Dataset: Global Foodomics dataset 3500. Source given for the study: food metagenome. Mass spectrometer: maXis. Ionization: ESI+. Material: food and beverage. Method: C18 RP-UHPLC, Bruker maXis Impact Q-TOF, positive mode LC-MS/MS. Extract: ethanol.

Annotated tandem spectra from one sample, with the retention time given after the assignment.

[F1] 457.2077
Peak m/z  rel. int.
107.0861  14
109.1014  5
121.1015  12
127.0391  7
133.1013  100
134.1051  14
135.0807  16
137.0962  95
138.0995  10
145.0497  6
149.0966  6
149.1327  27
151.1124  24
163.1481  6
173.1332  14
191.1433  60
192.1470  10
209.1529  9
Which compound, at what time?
Composition C22H33O10+; not identified further. Class: Fatty Acyls. tR 4.3 min.
Peak assignments: 107.0861: C8H11+; 109.1014: C8H13+; 121.1015: C9H13+; 127.0391: C6H7O3+; 133.1013: C10H13+; 135.0807: C9H11O+; 137.0962: C9H13O+; 145.0497: C6H9O4+; 149.0966: C10H13O+; 149.1327: C11H17+; 151.1124: C10H15O+; 163.1481: C12H19+; 173.1332: C13H17+; 191.1433: C13H19O+; 209.1529: C13H21O2+

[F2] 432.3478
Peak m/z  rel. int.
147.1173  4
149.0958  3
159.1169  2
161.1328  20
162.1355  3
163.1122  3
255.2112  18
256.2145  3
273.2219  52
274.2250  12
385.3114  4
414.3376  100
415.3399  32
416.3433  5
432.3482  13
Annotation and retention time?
Ion C27H46NO3+, likely [M+H]+ of C27H45NO3; structure open. tR 4.0 min.
Peak assignments: 147.1173: C11H15+; 161.1328: C12H17+; 255.2112: C19H27+; 273.2219: C19H29O+; 385.3114: C26H41O2+; 414.3376: C27H44NO2+; 432.3482: precursor
Chance of each structure for C27H45NO3 [M+H]+: CC1CNC2(OC3CC4C5CCC6CC(O)CCC6(C)C5CCC4(C)C3C2C)C(O)C1 (0.09); CC1CNC2C(C)C3C(CC4C5CCC6CC(O)CCC6(C)C5CCC43C)OC2(O)C1 (0.04); CC1CNC2(CC1O)OC1CC3C4CCC5CC(O)CCC5(C)C4CCC3(C)C1C2C (0.04); none of these (0.83)

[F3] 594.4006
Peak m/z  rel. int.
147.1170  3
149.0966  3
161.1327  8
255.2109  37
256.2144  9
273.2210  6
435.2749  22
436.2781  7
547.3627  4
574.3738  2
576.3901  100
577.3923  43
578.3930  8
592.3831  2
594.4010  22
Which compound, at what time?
Ion C33H56NO8+, likely [M+H]+ of C33H55NO8; structure open. tR 4.1 min.
Peak assignments: 161.1327: C12H17+; 255.2109: C19H27+; 273.2210: C19H29O+; 435.2749: C25H39O6+; 576.3901: C33H54NO7+; 594.4010: precursor
Chance of each structure for C33H55NO8 [M+H]+: CC1CNC2(OC3CC4C5CCC6CC(OC7OC(CO)C(O)C(O)C7O)CCC6(C)C5CCC4(C)C3C2C)C(O)C1 (in silico) (0.18); none of these (0.82)

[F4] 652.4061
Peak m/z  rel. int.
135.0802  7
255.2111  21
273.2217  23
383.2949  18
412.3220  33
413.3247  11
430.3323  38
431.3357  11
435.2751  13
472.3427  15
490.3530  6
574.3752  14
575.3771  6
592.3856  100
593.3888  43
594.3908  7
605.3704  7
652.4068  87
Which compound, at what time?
Ion C35H58NO10+, likely [M+H]+ of C35H57NO10; structure open. tR 4.0 min.
Peak assignments: 135.0802: C9H11O+; 255.2111: C19H27+; 273.2217: C19H29O+; 383.2949: C26H39O2+; 412.3220: C27H42NO2+; 430.3323: C27H44NO3+; 435.2751: C25H39O6+; 472.3427: C29H46NO4+; 490.3530: C29H48NO5+; 574.3752: C33H52NO7+; 592.3856: C33H54NO8+; 605.3704: C34H53O9+; 652.4068: precursor
Chance of each structure for C35H57NO10 [M+H]+: CC(=O)OC1CC(CO)CNC12OC1CC3C4CCC5CC(OC6OC(CO)C(O)C(O)C6O)CCC5(C)C4CCC3(C)C1C2C (in silico) (0.10); none of these (0.90)

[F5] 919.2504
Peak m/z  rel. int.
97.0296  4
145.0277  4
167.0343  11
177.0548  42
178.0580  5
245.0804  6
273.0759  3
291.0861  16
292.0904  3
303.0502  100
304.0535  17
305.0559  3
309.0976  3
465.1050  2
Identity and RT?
Composition C42H47O23+; not identified further. tR 4.1 min.
Peak assignments: 167.0343: C8H7O4+; 177.0548: C10H9O3+; 245.0804: C14H13O4+; 291.0861: C15H15O6+; 303.0502: C15H11O7+

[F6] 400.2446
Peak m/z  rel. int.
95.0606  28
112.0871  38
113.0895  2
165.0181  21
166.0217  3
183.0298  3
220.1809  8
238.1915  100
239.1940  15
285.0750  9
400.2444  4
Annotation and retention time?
Ion C19H34N3O6+, likely [M+H]+ of C19H33N3O6; structure open. tR 3.9 min.
Peak assignments: 95.0606: C5H7N2+; 112.0871: C5H10N3+; 165.0181: C8H5O4+; 220.1809: C13H22N3+; 238.1915: C13H24N3O+; 400.2444: precursor
Chance of each structure for C19H33N3O6 [M+H]+: CCCCCCCC(=O)NCCc1cncn1C1OC(CO)C(O)C(O)C1O (in silico) (0.18); none of these (0.82)

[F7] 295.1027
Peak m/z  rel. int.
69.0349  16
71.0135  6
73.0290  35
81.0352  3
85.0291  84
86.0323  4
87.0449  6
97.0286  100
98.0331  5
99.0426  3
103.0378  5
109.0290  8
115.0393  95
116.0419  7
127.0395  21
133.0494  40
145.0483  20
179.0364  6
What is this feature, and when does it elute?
Composition C11H19O9+; not identified further. tR 4.2 min.
Peak assignments: 71.0135: C3H3O2+; 73.0290: C3H5O2+; 85.0291: C4H5O2+; 87.0449: C4H7O2+; 97.0286: C5H5O2+; 109.0290: C6H5O2+; 115.0393: C5H7O3+; 127.0395: C6H7O3+; 133.0494: C5H9O4+

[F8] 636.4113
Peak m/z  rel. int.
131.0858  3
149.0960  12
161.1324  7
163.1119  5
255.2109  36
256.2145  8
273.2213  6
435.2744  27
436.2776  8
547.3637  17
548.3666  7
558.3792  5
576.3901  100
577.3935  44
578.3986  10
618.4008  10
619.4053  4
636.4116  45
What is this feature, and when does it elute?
Ion C35H58NO9+, likely [M+H]+ of C35H57NO9; structure open. tR 4.5 min.
Peak assignments: 149.0960: C10H13O+; 161.1324: C12H17+; 163.1119: C11H15O+; 255.2109: C19H27+; 273.2213: C19H29O+; 435.2744: C25H39O6+; 547.3637: C32H51O7+; 558.3792: C33H52NO6+; 576.3901: C33H54NO7+; 618.4008: C35H56NO8+; 636.4116: precursor
Chance of each structure for C35H57NO9 [M+H]+: CC(=O)OC1CC(C)CNC12OC1CC3C4CCC5CC(OC6OC(CO)C(O)C(O)C6O)CCC5(C)C4CCC3(C)C1C2C (in silico) (0.19); none of these (0.81)

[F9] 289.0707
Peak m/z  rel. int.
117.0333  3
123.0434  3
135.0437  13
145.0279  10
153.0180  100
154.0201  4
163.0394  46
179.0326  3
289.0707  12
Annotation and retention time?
C15H12O6, seen as [M+H]+. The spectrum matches Eriodictyol, Oc1cc(O)cc2c1C(=O)CC(c1ccc(O)c(O)c1)O2 (MSI level 2). Alternative with the same formula: O=C1c2cc(O)cc(O)c2OCC1c1ccc(O)c(O)c1. tR 4.4 min.
Peak assignments: 117.0333: C8H5O+; 123.0434: C7H7O2+; 135.0437: C8H7O2+; 145.0279: C9H5O2+; 153.0180: C7H5O4+; 163.0394: C9H7O3+; 289.0707: precursor

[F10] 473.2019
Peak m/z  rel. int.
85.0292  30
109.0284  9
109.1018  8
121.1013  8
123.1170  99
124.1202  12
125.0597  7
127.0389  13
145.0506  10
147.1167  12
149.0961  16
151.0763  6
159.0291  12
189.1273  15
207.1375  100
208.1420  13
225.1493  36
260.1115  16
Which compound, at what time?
Composition C22H33O11+; not identified further. tR 3.6 min.
Peak assignments: 85.0292: C4H5O2+; 109.0284: C6H5O2+; 109.1018: C8H13+; 121.1013: C9H13+; 123.1170: C9H15+; 125.0597: C7H9O2+; 127.0389: C6H7O3+; 145.0506: C6H9O4+; 147.1167: C11H15+; 149.0961: C10H13O+; 151.0763: C9H11O2+; 159.0291: C6H7O5+; 189.1273: C13H17O+; 207.1375: C13H19O2+; 225.1493: C13H21O3+

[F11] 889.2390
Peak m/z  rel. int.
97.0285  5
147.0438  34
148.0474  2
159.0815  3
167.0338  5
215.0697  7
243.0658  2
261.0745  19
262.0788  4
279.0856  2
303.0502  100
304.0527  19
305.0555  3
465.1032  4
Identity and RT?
Composition C41H45O22+; not identified further. tR 4.1 min.
Peak assignments: 97.0285: C5H5O2+; 147.0438: C9H7O2+; 167.0338: C8H7O4+; 215.0697: C13H11O3+; 303.0502: C15H11O7+; 465.1032: C21H21O12+

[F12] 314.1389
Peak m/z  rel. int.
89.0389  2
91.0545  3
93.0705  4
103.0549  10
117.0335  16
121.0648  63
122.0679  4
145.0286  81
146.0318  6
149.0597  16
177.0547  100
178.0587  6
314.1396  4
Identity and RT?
Neutral formula C18H19NO4 ([M+H]+); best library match feruloyltyramine, SMILES Oc1ccc(C=CC(=O)NCCc2ccc(O)cc2)cc1OC. tR 4.4 min.
Peak assignments: 89.0389: C7H5+; 91.0545: C7H7+ benzyl/tropylium; 93.0705: C7H9+; 103.0549: C8H7+; 117.0335: C8H5O+; 121.0648: C8H9O+ from *CCc1ccc(O)cc1; 145.0286: C9H5O2+; 149.0597: C9H9O2+ from *C=Cc1ccc(O)c(OC)c1; 177.0547: C10H9O3+ feruloyl acylium; 314.1396: precursor

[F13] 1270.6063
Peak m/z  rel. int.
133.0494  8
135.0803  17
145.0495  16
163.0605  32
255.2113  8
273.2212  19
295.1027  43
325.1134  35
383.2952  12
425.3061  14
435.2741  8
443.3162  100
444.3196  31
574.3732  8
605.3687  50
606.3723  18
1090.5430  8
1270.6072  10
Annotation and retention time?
Composition C58H96NO29+; not identified further. tR 3.8 min.
Peak assignments: 133.0494: C5H9O4+; 135.0803: C9H11O+; 145.0495: C6H9O4+; 163.0605: C6H11O5+; 255.2113: C19H27+; 273.2212: C19H29O+; 295.1027: C11H19O9+; 325.1134: C12H21O10+; 383.2952: C26H39O2+; 425.3061: C28H41O3+; 435.2741: C25H39O6+; 443.3162: C28H43O4+; 1090.5430: C52H84NO23+; 1270.6072: precursor
Chance of each structure for C58H95NO29 [M+H]+: Esculeoside A, CC(=O)OC1CC(COC2OC(CO)C(O)C(O)C2O)CNC12OC1CC3C4CCC5CC(OC6OC(CO)C(OC7OC(CO)C(O)C(OC8OCC(O)C(O)C8O)C7OC7OC(CO)C(O)C(O)C7O)C(O)C6O)CCC5(C)C4CCC3(C)C1C2C (0.30); CC(=O)OC1C(OC2OC(CO)C(O)C(O)C2O)C(C)CNC12OC1CC3C4CCC5CC(OC6OC(CO)C(OC7OC(CO)C(O)C(OC8OCC(O)C(O)C8O)C7OC7OC(CO)C(O)C(O)C7O)C(O)C6O)CCC5(C)C4CCC3(C)C1C2C (0.04); none of these (0.66)

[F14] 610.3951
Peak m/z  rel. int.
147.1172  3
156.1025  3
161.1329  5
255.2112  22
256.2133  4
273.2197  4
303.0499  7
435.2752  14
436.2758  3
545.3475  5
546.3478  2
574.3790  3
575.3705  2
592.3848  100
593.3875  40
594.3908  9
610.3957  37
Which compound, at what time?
Ion C33H56NO9+, likely [M+H]+ of C33H55NO9; structure open. tR 3.9 min.
Peak assignments: 161.1329: C12H17+; 255.2112: C19H27+; 303.0499: C15H11O7+; 435.2752: C25H39O6+; 545.3475: C32H49O7+; 592.3848: C33H54NO8+; 610.3957: precursor
Chance of each structure for C33H55NO9 [M+H]+: CC1C2C(CC3C4CCC5CC(OC6OC(CO)C(O)C(O)C6O)CCC5(C)C4CCC32C)OC12NCC(CO)CC2O (in silico) (0.18); none of these (0.82)

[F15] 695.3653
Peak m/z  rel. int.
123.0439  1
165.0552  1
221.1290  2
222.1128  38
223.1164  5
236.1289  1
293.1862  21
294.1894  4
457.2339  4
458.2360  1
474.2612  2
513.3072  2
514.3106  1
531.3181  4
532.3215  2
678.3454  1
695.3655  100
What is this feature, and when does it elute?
Ion C37H51N4O9+, likely [M+H]+ of C37H50N4O9; structure open. tR 3.7 min.
Peak assignments: 221.1290: C12H17N2O2+; 222.1128: C12H16NO3+; 293.1862: C16H25N2O3+; 457.2339: C25H33N2O6+; 474.2612: C25H36N3O6+; 531.3181: C28H43N4O6+; 695.3655: precursor
Chance of each structure for C37H50N4O9 [M+H]+: NCCCN(CCCCN(CCCNC(=O)CCc1ccc(O)c(O)c1)C(=O)CCc1ccc(O)c(O)c1)C(=O)CCc1ccc(O)c(O)c1 (0.19); O=C(CCc1ccc(O)c(O)c1)NCCCNCCCCN(CCCNC(=O)CCc1ccc(O)c(O)c1)C(=O)CCc1ccc(O)c(O)c1 (in silico) (0.19); none of these (0.62)
